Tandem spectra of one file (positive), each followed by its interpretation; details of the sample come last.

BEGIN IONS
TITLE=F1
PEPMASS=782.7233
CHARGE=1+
184.073 1
211.205 1
225.219 1
239.235 1
481.426 4 C30H57O4+
495.440 10 C31H59O4+
509.457 43 C32H61O4+
523.473 30 C33H63O4+
537.489 31 C34H65O4+
547.473 24
551.505 5 C35H67O4+
565.518 9 C36H69O4+
593.557 1
782.725 100 C48H96NO6+ precursor
END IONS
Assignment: triacylglycerol; TG 45:0; C48H92O6; [M+NH4]+. Eluted at 10.1 min.

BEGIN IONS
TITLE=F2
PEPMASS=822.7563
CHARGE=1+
211.205 6 C14H27O+
239.236 7 C16H31O+
265.252 7 C18H33O+
285.242 2
313.273 4
521.456 18 C33H61O4+
523.470 99 C33H63O4+
524.968 4
547.743 4
549.486 100 C35H65O4+
550.471 4
550.839 4
551.020 6
551.040 3
551.377 5
551.502 57 C35H67O4+
563.503 2
577.517 85 C37H69O4+
605.551 13 C39H73O4+
805.730 13 C51H97O6+ (loss of NH3)
820.135 7
822.754 57 C51H100NO6+ precursor
END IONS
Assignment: [M+NH4]+ of TG 48:1, C51H96O6 (rule-based lipid annotation). Eluted at 10.2 min.

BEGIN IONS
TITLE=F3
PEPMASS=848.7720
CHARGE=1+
237.222 3
239.237 7 C16H31O+
263.238 11 C18H31O+
265.253 6 C18H33O+
313.275 10
339.290 3
547.475 14 C35H63O4+
549.487 86 C35H65O4+
551.023 5
551.503 93 C35H67O4+
573.677 4
575.503 100 C37H67O4+
576.513 6
576.890 8
577.077 8
577.260 3
577.517 68 C37H69O4+
603.534 63 C39H71O4+
813.737 4 C53H97O5+ (loss of H2O + NH3)
831.748 24 C53H99O6+ (loss of NH3)
846.069 9
848.772 56 C53H102NO6+ precursor
END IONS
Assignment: [M+NH4]+ of TG 50:2, C53H98O6 (rule-based lipid annotation). Eluted at 10.3 min.

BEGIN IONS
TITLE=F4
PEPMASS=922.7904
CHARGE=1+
203.179 3 C15H23+
269.227 3 C20H29+
287.237 5 C20H31O+
313.260 4
337.274 4 C21H37O3+
339.290 6 C21H39O3+
575.503 28 C37H67O4+
577.519 11 C37H69O4+
599.503 4 C39H67O4+
601.518 47 C39H69O4+
603.533 23 C39H71O4+
621.489 4 C41H65O4+
623.503 24 C41H67O4+
625.519 23 C41H69O4+
627.534 3 C41H71O4+
649.519 14 C43H69O4+
887.747 3 C59H99O5+ (loss of H2O + NH3)
905.760 29 C59H101O6+ (loss of NH3)
910.791 3
916.817 7
919.839 3
922.785 100 C59H104NO6+ precursor
END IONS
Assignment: [M+NH4]+ of TG 56:7, C59H100O6 (rule-based lipid annotation). Eluted at 10.2 min.

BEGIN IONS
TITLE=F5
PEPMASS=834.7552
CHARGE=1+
211.206 1
239.237 2
263.236 1
265.253 1
313.275 2 C19H37O3+
339.290 1
521.456 2 C33H61O4+
523.473 23 C33H63O4+
535.473 11 C34H63O4+
537.488 19 C34H65O4+
547.472 3 C35H63O4+
549.488 38 C35H65O4+
551.506 10 C35H67O4+
561.488 23 C36H65O4+
563.504 6 C36H67O4+
575.504 16 C37H67O4+
577.520 41 C37H69O4+
589.518 4 C38H69O4+
591.534 1
605.547 2 C39H73O4+
817.733 1
834.756 100 C52H100NO6+ precursor
END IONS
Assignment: triacylglycerol; TG 49:2; C52H96O6; [M+NH4]+. Eluted at 10.3 min.

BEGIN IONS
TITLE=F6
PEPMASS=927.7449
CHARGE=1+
203.179 1 C15H23+
269.226 1
287.238 1
313.263 1
337.274 1 C21H37O3+
339.290 1 C21H39O3+
575.505 8 C37H67O4+
577.516 3
599.508 1
601.520 14 C39H69O4+
603.534 6
621.488 1
623.504 7
625.518 7
627.538 1
649.519 4
651.535 1
887.752 1 C59H99O5+ (loss of HNaO)
905.761 4
922.788 14
924.786 1
927.742 100 C59H100NaO6+ precursor
END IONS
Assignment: Tentative composition C59H100NaO6+. Eluted at 10.2 min.

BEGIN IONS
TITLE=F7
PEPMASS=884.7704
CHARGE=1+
264.270 1 C18H34N+
561.486 2 C36H65O4+
563.504 5 C36H67O4+
575.505 3 C37H67O4+
580.830 3
581.836 1
585.488 6 C38H65O4+
587.505 14 C38H67O4+
589.521 13 C38H69O4+
597.488 7 C39H65O4+
599.506 8 C39H67O4+
601.521 3 C39H69O4+
603.533 1 C39H71O4+
611.500 2 C40H67O4+
612.887 1
625.520 2 C41H69O4+
849.731 1 C56H97O5+ (loss of H2O + NH3)
853.720 14
861.762 11
866.834 10
867.747 11 C56H99O6+ (loss of NH3)
884.773 100 C56H102NO6+ precursor
END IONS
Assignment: Lipid: TG 53:5 (C56H98O6, [M+NH4]+). Eluted at 10.1 min.

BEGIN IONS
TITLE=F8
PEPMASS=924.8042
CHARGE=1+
203.179 5 C15H23+
269.227 5 C20H29+
287.238 8 C20H31O+
313.257 4
337.274 3 C21H37O3+
339.290 6 C21H39O3+
341.304 3 C21H41O3+
575.506 3
577.520 17 C37H69O4+
601.521 6 C39H69O4+
603.534 64 C39H71O4+
605.550 3 C39H73O4+
623.505 14 C41H67O4+
625.519 35 C41H69O4+
627.536 14 C41H71O4+
651.537 16 C43H71O4+
879.747 8 C57H99O6+ (loss of C2H7N)
889.790 6
894.866 2
907.777 30 C59H103O6+ (loss of NH3)
921.857 3
924.803 100 C59H106NO6+ precursor
END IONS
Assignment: Level 3: TG 56:6 | C59H102O6 | [M+NH4]+. Eluted at 10.4 min.

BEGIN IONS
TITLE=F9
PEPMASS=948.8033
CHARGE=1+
311.237 1 C22H31O+
313.255 2
339.288 2 C21H39O3+
575.503 3 C37H67O4+
599.503 1 C39H67O4+
601.519 21 C39H69O4+
603.535 20 C39H71O4+
623.498 1
625.518 3 C41H69O4+
627.535 7 C41H71O4+
629.548 1 C41H73O4+
649.520 14 C43H69O4+
651.535 6 C43H71O4+
653.550 1 C43H73O4+
675.536 3 C45H71O4+
903.744 7 C59H99O6+ (loss of C2H7N)
913.767 1 C61H101O5+ (loss of H2O + NH3)
915.769 5 C60H101NO5+•
931.778 12 C61H103O6+ (loss of NH3)
943.851 12
945.772 2
948.802 100 C61H106NO6+ precursor
END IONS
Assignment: The ion is C61H106NO6+. Class: Glycerolipids. Confidence 1.00. Eluted at 10.2 min.

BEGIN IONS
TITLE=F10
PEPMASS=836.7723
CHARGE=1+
161.132 1
239.236 1
265.252 1
313.275 1
369.354 14
523.470 2
535.472 3 C34H63O4+
537.488 45 C34H65O4+
549.489 11 C35H65O4+
551.505 15 C35H67O4+
563.503 60 C36H67O4+
565.520 6 C36H69O4+
577.519 35 C37H69O4+
579.532 1
591.535 7 C38H71O4+
605.552 1
714.621 2
819.746 2
834.103 2
836.771 100 C52H102NO6+ precursor
END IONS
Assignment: [M+NH4]+ of TG 49:1, C52H98O6 (rule-based lipid annotation). Eluted at 10.4 min.

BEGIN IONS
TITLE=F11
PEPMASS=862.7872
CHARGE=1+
263.237 1
265.254 1
313.274 1
339.290 1
369.353 1
549.489 2 C35H65O4+
551.504 1
561.489 6 C36H65O4+
563.504 40 C36H67O4+
565.519 23 C36H69O4+
575.505 22 C37H67O4+
577.520 20 C37H69O4+
579.536 1
589.520 38 C38H69O4+
591.536 5 C38H71O4+
603.536 16 C39H71O4+
605.550 3 C39H73O4+
617.552 1
841.741 3
845.757 3 C54H101O6+ (loss of NH3)
860.034 1
862.787 100 C54H104NO6+ precursor
END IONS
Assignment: Lipid: TG 51:2 (C54H100O6, [M+NH4]+). Eluted at 10.5 min.

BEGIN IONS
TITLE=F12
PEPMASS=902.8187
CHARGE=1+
245.226 2
247.242 2
263.237 7 C18H31O+
265.252 6 C18H33O+
339.290 6 C21H39O3+
341.306 4
575.505 11 C37H67O4+
577.520 15 C37H69O4+
579.534 3
601.519 70 C39H69O4+
603.534 100 C39H71O4+
604.567 3
604.954 4
605.140 4
605.548 62 C39H73O4+
607.562 2
629.552 23 C41H73O4+
631.568 2
867.783 6 C57H103O5+ (loss of H2O + NH3)
885.794 37 C57H105O6+ (loss of NH3)
899.944 6
902.819 90 C57H108NO6+ precursor
END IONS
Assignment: [M+NH4]+ of TG 54:3, C57H104O6 (rule-based lipid annotation). Eluted at 10.6 min.

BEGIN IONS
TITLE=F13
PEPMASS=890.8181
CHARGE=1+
88.113 8 C5H14N+
264.269 4
563.505 7 C36H67O4+
575.505 6 C37H67O4+
577.517 14 C37H69O4+
579.535 23 C37H71O4+
580.834 3
585.490 8
586.590 3
587.503 21
589.517 20 C38H69O4+
597.489 9
599.506 12
601.522 3
603.534 5 C39H71O4+
611.507 3
625.518 2
866.835 14
867.746 14
873.757 5
884.775 100
885.302 6
END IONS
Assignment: Level 3: TG 53:2 | C56H104O6 | [M+NH4]+. Eluted at 10.1 min.

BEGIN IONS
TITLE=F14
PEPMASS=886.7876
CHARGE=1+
264.268 1
563.505 2
573.488 1
575.505 2
577.521 1
587.505 13 C38H67O4+
589.520 26 C38H69O4+
591.536 6 C38H71O4+
598.493 2
599.505 16 C39H67O4+
600.506 1
601.521 10 C39H69O4+
603.533 2
613.519 3
624.504 2
627.534 1
851.746 1
868.852 7
869.763 11 C56H101O6+ (loss of NH3)
880.750 79
886.789 100 C56H104NO6+ precursor
END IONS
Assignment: triacylglycerol; TG 53:4; C56H100O6; [M+NH4]+. Eluted at 10.3 min.

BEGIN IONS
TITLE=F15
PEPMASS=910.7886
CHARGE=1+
263.237 3
264.267 3
265.253 2
337.275 3
339.288 3
563.503 3
575.503 2
589.521 5
599.503 66 C39H67O4+
601.519 100 C39H69O4+
603.533 11 C39H71O4+
611.501 3
612.603 4
613.518 3
625.519 4
651.531 2
863.742 3
881.762 14 C57H101O6+ (loss of CH3N)
892.846 20
893.760 6 C58H101O6+ (loss of NH3)
898.788 3
910.788 62 C58H104NO6+ precursor
END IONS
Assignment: triacylglycerol; TG 55:6; C58H100O6; [M+NH4]+. Eluted at 10.2 min.

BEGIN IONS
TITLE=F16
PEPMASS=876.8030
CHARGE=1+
239.236 4 C16H31O+
247.241 2
263.236 3
265.251 8 C18H33O+
313.274 5 C19H37O3+
339.289 5 C21H39O3+
551.505 2
575.502 49 C37H67O4+
577.517 99 C37H69O4+
578.531 7
578.907 8
579.100 7
579.275 7
579.530 33
601.617 3
603.532 100 C39H71O4+
604.565 3
604.952 3
605.539 16 C38H71NO4+•
859.777 22 C55H103O6+ (loss of NH3)
874.009 7
876.801 57 C55H106NO6+ precursor
END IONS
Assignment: Lipid: TG 52:2 (C55H102O6, [M+NH4]+). Eluted at 10.6 min.

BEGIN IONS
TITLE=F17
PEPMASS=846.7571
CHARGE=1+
237.222 5 C16H29O+
239.237 4 C16H31O+
245.227 5 C18H29+
263.237 14 C18H31O+
265.253 4 C18H33O+
313.274 8 C19H37O3+
339.290 4 C21H39O3+
523.473 4 C33H63O4+
545.460 4
547.471 85 C35H63O4+
549.486 96 C35H65O4+
551.022 4
551.506 25
573.487 100 C37H65O4+
575.501 89 C37H67O4+
577.517 17 C37H69O4+
601.517 87 C39H69O4+
603.531 14 C39H71O4+
811.719 14 C53H95O5+ (loss of H2O + NH3)
829.729 50 C53H97O6+ (loss of NH3)
844.058 8
846.755 66 C53H100NO6+ precursor
END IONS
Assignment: triacylglycerol; TG 50:3; C53H96O6; [M+NH4]+. Eluted at 10.1 min.

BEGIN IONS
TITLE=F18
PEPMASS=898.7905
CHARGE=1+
245.226 5 C18H29+
261.221 7 C18H29O+
263.236 12 C18H31O+
265.252 6 C18H33O+
319.264 4 C21H35O2+
337.273 7 C21H37O3+
339.289 10 C21H39O3+
525.466 4
575.504 6 C37H67O4+
599.501 100 C39H67O4+
601.105 5
601.516 96 C39H69O4+
602.551 5 C39H72NO3+
602.936 5
603.528 30
617.515 3
625.518 4 C41H69O4+
627.533 5 C41H71O4+
863.750 19 C57H99O5+ (loss of H2O + NH3)
881.756 98 C57H101O6+ (loss of NH3)
895.921 9
898.783 80 C57H104NO6+ precursor
END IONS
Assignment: triacylglycerol; TG 54:5; C57H100O6; [M+NH4]+. Eluted at 10.2 min.

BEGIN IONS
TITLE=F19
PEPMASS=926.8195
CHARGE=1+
203.179 4 C15H23+
269.227 4 C20H29+
287.237 7 C20H31O+
313.261 1
315.268 1
339.290 4 C21H39O3+
341.305 4 C21H41O3+
577.518 5 C37H69O4+
579.534 2 C37H71O4+
603.535 8 C39H71O4+
605.549 46 C39H73O4+
625.519 19 C41H69O4+
627.533 22 C41H71O4+
629.549 2
653.552 6 C43H73O4+
891.789 2
908.779 9 C59H104O6+•
908.870 1
909.792 17 C59H105O6+ (loss of NH3)
920.863 14
923.860 2
926.816 100 C59H108NO6+ precursor
END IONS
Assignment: Lipid: TG 56:5 (C59H104O6, [M+NH4]+). Eluted at 10.5 min.

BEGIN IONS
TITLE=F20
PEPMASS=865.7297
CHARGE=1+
59.063 1
263.237 1
549.487 1
561.490 13 C36H65O4+
563.505 18 C36H67O4+
565.517 1
573.489 2 C37H65O4+
575.505 9 C37H67O4+
577.514 2
585.486 1
587.505 10 C38H67O4+
589.520 3 C38H69O4+
601.521 13 C39H69O4+
603.534 2
843.743 1
860.773 5
862.972 1
865.727 100 C54H98NaO6+ precursor
END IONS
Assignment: Tentative composition C54H98NaO6+. Eluted at 10.3 min.

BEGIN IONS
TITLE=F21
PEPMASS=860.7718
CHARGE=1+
263.236 4 C18H31O+
313.274 2
339.289 3
535.473 2
537.488 5 C34H65O4+
547.477 2
549.488 3
561.487 69 C36H65O4+
563.502 71 C36H67O4+
565.520 6 C36H69O4+
573.487 13 C37H65O4+
575.502 50 C37H67O4+
577.518 11 C37H69O4+
587.502 48 C38H67O4+
589.518 17 C38H69O4+
601.518 60 C39H69O4+
603.533 12 C39H71O4+
825.735 4 C54H97O5+ (loss of H2O + NH3)
834.758 9 C52H100NO6+ (loss of C2H2)
843.744 21 C54H99O6+ (loss of NH3)
858.033 3
860.770 100 C54H102NO6+ precursor
END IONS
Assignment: Level 3: TG 51:3 | C54H98O6 | [M+NH4]+. Eluted at 10.3 min.

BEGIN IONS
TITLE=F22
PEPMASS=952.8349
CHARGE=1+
313.254 1
315.267 1
339.287 1
341.289 1
577.519 4 C37H69O4+
603.534 7 C39H71O4+
605.550 5 C39H73O4+
625.512 1
627.536 1
629.552 1
631.567 2 C41H75O4+
651.532 7 C43H71O4+
653.549 11 C43H73O4+
655.565 3 C43H75O4+
679.564 4 C45H75O4+
917.795 1
931.775 5
935.806 11 C61H107O6+ (loss of NH3)
946.881 44
949.795 1
952.832 100 C61H110NO6+ precursor
END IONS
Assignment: Level 3: TG 58:6 | C61H106O6 | [M+NH4]+. Only the total of carbons and double bonds is known. Eluted at 10.5 min.

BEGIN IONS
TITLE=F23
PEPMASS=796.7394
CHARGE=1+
239.236 1
369.353 29 C27H45+
495.442 15 C31H59O4+
523.473 73 C33H63O4+
551.505 34 C35H67O4+
579.536 10 C37H71O4+
607.566 1
688.603 8
794.197 1
796.741 100 C49H98NO6+ precursor
END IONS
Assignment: [M+NH4]+ of TG 46:0, C49H94O6 (rule-based lipid annotation). Eluted at 10.3 min.

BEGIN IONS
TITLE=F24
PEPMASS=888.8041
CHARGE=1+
263.236 1
264.267 1
339.288 1
551.505 7 C35H67O4+
565.520 1
575.503 4 C37H67O4+
577.519 17 C37H69O4+
587.504 3 C38H67O4+
589.519 27 C38H69O4+
591.534 24 C38H71O4+
593.549 1
601.519 22 C39H69O4+
603.531 7 C39H71O4+
605.552 1
614.624 1
615.535 6 C40H71O4+
617.553 1
865.792 9
870.864 6
871.772 4 C56H103O6+ (loss of NH3)
885.970 1
888.801 100 C56H106NO6+ precursor
END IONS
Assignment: Level 3: TG 53:3 | C56H102O6 | [M+NH4]+. Eluted at 10.5 min.

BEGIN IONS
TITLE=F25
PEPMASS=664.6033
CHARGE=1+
135.117 3
147.116 4 C11H15+
149.132 2
161.132 5 C12H17+
175.148 3
189.164 2
203.179 2
215.179 2
229.194 2
233.226 2
243.210 4
247.242 2
257.227 2
259.242 2
273.257 2
287.273 3
367.336 4
368.181 2
369.352 100 C27H45+
603.537 11 C42H69NO+•
647.577 2
664.604 39 C45H78NO2+ precursor
END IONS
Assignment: CE 18:3, C45H74O2, [M+NH4]+; cholesteryl ester by its class-specific fragments. Eluted at 10.4 min.

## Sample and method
Run type: pooled QC
Method: QTOF positive mode
Dataset: Metabolomics Workbench ST000681 - GNPS - Retinal tissue knockout to study efflux of cholesterol (AGCA1/G1 double KO - TY and LysM cre)
Keywords: Metabolomics Workbench, ST000681, MS analysis
